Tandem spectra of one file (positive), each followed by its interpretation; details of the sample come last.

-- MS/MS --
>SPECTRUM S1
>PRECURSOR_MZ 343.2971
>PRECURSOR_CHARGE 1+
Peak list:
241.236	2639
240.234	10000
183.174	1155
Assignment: Composition C19H39N2O3+; not identified further. Class: Carboxylic acids and derivatives. Confidence 1.00. Retention time: 6.2 min.

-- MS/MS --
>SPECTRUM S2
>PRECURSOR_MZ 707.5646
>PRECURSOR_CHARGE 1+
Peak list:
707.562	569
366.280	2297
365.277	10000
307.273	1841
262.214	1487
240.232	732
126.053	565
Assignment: Composition C38H76N4NaO6+; not identified further. Class: Carboxylic acids and derivatives. Confidence 0.98. Retention time: 6.2 min.

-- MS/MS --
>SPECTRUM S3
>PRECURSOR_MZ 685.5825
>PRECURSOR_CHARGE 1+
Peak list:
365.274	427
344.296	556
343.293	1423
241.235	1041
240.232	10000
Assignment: Composition C38H77N4O6+; not identified further. Confidence 0.97. Retention time: 6.2 min.
Chance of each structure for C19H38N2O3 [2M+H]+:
Lauramidopropyl betaine, CCCCCCCCCCCC(=O)NCCC[N+](C)(C)CC(=O)[O-], p=0.30
other, p=0.70

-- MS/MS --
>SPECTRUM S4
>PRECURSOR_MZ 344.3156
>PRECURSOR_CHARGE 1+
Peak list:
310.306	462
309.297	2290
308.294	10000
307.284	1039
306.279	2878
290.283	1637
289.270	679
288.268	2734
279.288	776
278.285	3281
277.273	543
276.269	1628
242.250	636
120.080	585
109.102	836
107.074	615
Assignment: Likely formula C20H41NO3 ([M+H]+, ion C20H42NO3+). Confidence 0.98. Retention time: 7.0 min.

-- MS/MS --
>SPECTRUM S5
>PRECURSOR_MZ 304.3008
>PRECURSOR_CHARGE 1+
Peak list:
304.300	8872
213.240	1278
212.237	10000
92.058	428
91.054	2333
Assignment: [M]+ of C21H38N: Benzododecinium, CCCCCCCCCCCC[N+](C)(C)Cc1ccccc1, or an isomer much like it. Class: Benzene and substituted derivatives. Confidence 0.97. Retention time: 7.4 min.
Chance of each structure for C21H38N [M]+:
Benzododecinium, CCCCCCCCCCCC[N+](C)(C)Cc1ccccc1, p=0.97
other, p=0.03

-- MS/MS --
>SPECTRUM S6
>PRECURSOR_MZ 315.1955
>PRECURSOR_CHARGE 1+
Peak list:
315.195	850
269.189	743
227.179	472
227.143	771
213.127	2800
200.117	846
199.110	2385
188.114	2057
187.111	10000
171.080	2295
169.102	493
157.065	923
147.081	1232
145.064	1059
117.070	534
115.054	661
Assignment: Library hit: 1,4a-dimethyl-9-oxo-7-propan-2-yl-3,4,10,10a-tetrahydro-2H-phenanthrene-1-carboxylic acid; C20H26O3; [M+H]+; c1c(C(C)C)ccc2c1C(=O)CC1C(C)(C(=O)O)CCCC21C. (Prenol lipids). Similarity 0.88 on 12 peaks. Retention time: 7.5 min.

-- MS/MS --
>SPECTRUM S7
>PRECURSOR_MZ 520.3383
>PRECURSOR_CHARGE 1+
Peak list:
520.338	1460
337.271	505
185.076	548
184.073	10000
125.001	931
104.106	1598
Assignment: Lipid: LPC 18:2 (C26H50NO7P, [M+H]+). Retention time: 7.5 min.

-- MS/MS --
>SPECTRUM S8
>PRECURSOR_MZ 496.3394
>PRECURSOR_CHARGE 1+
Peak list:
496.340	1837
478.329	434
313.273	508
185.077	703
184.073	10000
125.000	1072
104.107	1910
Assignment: Lipid: LPC 16:0 (C24H50NO7P, [M+H]+). Retention time: 7.8 min.

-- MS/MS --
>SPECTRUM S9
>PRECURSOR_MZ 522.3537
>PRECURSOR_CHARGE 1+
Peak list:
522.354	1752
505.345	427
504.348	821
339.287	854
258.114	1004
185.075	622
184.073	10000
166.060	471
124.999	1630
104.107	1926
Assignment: [M+H]+ of LPC 18:1, C26H52NO7P (rule-based lipid annotation). Retention time: 8.0 min.

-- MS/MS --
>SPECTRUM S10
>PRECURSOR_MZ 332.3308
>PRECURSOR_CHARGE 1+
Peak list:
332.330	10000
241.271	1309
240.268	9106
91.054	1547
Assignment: [M]+ of C23H42N: Benzyl-dimethyl-tetradecylammonium, CCCCCCCCCCCCCC[N+](C)(C)Cc1ccccc1, or an isomer much like it. Class: Benzene and substituted derivatives. Confidence 0.97. Retention time: 8.1 min.
Chance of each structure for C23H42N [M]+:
Benzyl-dimethyl-tetradecylammonium, CCCCCCCCCCCCCC[N+](C)(C)Cc1ccccc1, p=0.97
other, p=0.03

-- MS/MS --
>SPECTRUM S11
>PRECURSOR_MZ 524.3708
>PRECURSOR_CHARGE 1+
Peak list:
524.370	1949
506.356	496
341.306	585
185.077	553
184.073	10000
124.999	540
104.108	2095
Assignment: lysophosphatidylcholine; LPC 18:0; C26H54NO7P; [M+H]+. Retention time: 8.6 min.

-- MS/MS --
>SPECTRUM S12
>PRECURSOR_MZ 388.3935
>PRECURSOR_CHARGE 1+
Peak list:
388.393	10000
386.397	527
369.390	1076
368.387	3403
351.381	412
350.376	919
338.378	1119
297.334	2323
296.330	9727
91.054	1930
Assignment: [M]+ of C27H50N: N-Benzyldimethylstearyl ammonium, CCCCCCCCCCCCCCCCCC[N+](C)(C)Cc1ccccc1, or an isomer much like it. Class: Benzene and substituted derivatives. Confidence 0.99. Retention time: 9.4 min.
Chance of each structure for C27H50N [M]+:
N-Benzyldimethylstearyl ammonium, CCCCCCCCCCCCCCCCCC[N+](C)(C)Cc1ccccc1, p=0.99
other, p=0.01

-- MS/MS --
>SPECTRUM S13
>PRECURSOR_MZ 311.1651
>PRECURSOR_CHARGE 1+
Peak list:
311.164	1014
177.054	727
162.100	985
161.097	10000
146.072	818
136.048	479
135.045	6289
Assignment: Level 2: Avobenzone | C20H22O3 | [M+H]+ | COc1ccc(C(=O)CC(=O)c2ccc(C(C)(C)C)cc2)cc1. Class: Phenylpropanoids and polyketides / Linear 1,3-diarylpropanoids. Retention time: 9.5 min.

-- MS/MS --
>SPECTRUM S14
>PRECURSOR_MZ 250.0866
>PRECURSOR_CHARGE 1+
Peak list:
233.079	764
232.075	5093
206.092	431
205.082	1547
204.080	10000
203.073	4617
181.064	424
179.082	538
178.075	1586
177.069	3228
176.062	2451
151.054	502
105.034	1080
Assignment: C16H11NO2, [M+H]+: 2-Cyano-3,3-diphenylacrylic acid or an isomer (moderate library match). N#CC(C(=O)O)=C(c1ccccc1)c1ccccc1. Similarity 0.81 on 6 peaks. Retention time: 9.6 min.

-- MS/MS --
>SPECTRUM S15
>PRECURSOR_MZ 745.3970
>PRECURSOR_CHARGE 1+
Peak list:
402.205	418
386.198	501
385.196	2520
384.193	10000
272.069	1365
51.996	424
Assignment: Composition C48H54N2NaO4+; not identified further. Class: Benzene and substituted derivatives. Confidence 0.92. Retention time: 9.7 min.

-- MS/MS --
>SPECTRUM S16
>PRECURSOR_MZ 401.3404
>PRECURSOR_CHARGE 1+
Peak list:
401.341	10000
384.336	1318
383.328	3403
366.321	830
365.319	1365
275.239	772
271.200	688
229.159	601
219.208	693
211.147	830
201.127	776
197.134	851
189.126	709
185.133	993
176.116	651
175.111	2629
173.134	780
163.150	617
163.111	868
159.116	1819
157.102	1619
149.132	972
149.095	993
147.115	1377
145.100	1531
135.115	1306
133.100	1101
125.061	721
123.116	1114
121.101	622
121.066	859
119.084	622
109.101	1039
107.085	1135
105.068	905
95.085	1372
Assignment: Likely formula C27H44O2 ([M+H]+, ion C27H45O2+). Class: Steroids and steroid derivatives. Confidence 0.93. Retention time: 10.8 min.
Chance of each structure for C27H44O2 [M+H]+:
7-Oxocholesterol, CC(C)CCCC(C)C1CCC2C3C(=O)C=C4CC(O)CCC4(C)C3CCC12C, p=0.30
CC(C)CCCC(C)C1CCC2C3C(C=O)=C4CC(O)CCC4(C)C3CCC12C, p=0.05
alfacalcidol, C=C1C(=CC=C2CCCC3(C)C2CCC3C(C)CCCC(C)C)CC(O)CC1O, p=0.05
other, p=0.60

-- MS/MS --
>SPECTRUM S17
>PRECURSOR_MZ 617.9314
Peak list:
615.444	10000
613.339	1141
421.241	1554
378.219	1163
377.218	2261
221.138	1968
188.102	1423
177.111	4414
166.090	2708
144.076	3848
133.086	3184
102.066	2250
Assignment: Unassigned. Retention time: 10.9 min.

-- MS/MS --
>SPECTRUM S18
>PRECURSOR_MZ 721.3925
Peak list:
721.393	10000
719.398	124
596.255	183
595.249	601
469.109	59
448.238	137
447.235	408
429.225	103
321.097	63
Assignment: Not annotated. Retention time: 11.2 min.

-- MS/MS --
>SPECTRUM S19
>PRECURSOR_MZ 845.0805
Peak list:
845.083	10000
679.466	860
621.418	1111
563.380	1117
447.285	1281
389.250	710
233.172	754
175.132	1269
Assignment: Unassigned. Retention time: 11.8 min.

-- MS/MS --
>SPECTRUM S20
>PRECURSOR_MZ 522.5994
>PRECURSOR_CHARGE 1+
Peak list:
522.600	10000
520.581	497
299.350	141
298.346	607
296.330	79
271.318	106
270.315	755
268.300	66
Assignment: Composition C36H76N+; not identified further. Class: Organonitrogen compounds. Confidence 0.99. Retention time: 12.1 min.

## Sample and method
Species named by the depositors: Homo sapiens
MS platform: maXis
This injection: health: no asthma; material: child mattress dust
Title: Mattress Dust
Accession: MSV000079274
